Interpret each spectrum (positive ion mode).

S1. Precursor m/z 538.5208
[264.269,1000][C18H34N+] [265.272,192] [282.279,123][C18H36NO+] [252.269,99][C17H34N+] [520.510,62][C34H66NO2+ (H2O lost)]
Annotation?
Cer 18:1;O2/16:0, C34H67NO3, [M+H]+; ceramide by its class-specific fragments. Retention 8.2 min.

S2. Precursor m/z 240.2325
[240.232,1000][C15H30NO+ precursor] [100.112,563][C6H14N+] [198.222,397][C13H28N+ (C2H2O lost)] [69.070,373][C5H9+] [83.086,238][C6H11+] [60.045,211][C2H6NO+] [97.101,209][C7H13+] [111.117,198][C8H15+] [167.154,135] [57.070,128][C4H9+] [126.128,127][C8H16N+] [55.055,123][C4H7+] [85.101,93][C6H13+] [125.133,92][C9H17+]
What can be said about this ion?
Ion formula C15H30NO+; adduct and structure open. (p = 1.00). Retention 8.3 min.

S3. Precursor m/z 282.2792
[282.279,1000][C18H36NO+ precursor] [240.269,503][C16H34N+ (C2H2O lost)] [69.070,438][C5H9+] [83.086,429][C6H11+] [97.101,377][C7H13+] [57.070,245][C4H9+] [60.045,222][C2H6NO+] [71.086,192][C5H11+] [85.101,180][C6H13+] [55.055,155][C4H7+] [111.117,139][C8H15+] [89.060,111] [90.977,97] [125.133,93][C9H17+]
Best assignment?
Ion formula C18H36NO+; adduct and structure open. (p = 1.00). Retention 8.3 min.
Chance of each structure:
  44% N-[(E)-hexadec-2-enyl]acetamide, CCCCCCCCCCCCCC=CCNC(C)=O as [M+H]+
  8% N-[(2S,3R)-3-hydroxyhexadecan-2-yl]acetamide, CCCCCCCCCCCCCC(O)C(C)NC(C)=O as [M+H-H2O]+
  48% none of these

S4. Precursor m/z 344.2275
[89.060,1000][C4H9O2+] [133.086,560][C6H13O3+] [327.202,266][C14H31O8+ (NH3 lost)] [90.977,187] [105.034,138][C7H5O+] [163.075,115][C10H11O2+] [164.078,73] [111.963,71] [102.967,68] [312.242,66] [218.950,65] [76.919,65] [82.048,63] [79.890,59]
Identity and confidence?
heptaethylene glycol, OCCOCCOCCOCCOCCOCCOCCO or a close isomer (C14H30O8, [M+NH4]+). Likely class: Organooxygen compounds. (p = 0.95). Retention 8.6 min.
Chance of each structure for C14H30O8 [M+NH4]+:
  47% heptaethylene glycol, OCCOCCOCCOCCOCCOCCOCCO
  53% none of these

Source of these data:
Sample origin: Homo sapiens
Acquired on: Q Exactive
Study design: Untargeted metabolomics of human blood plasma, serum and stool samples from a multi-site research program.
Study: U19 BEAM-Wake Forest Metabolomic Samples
Keywords: Serum, Plasma, Fecal
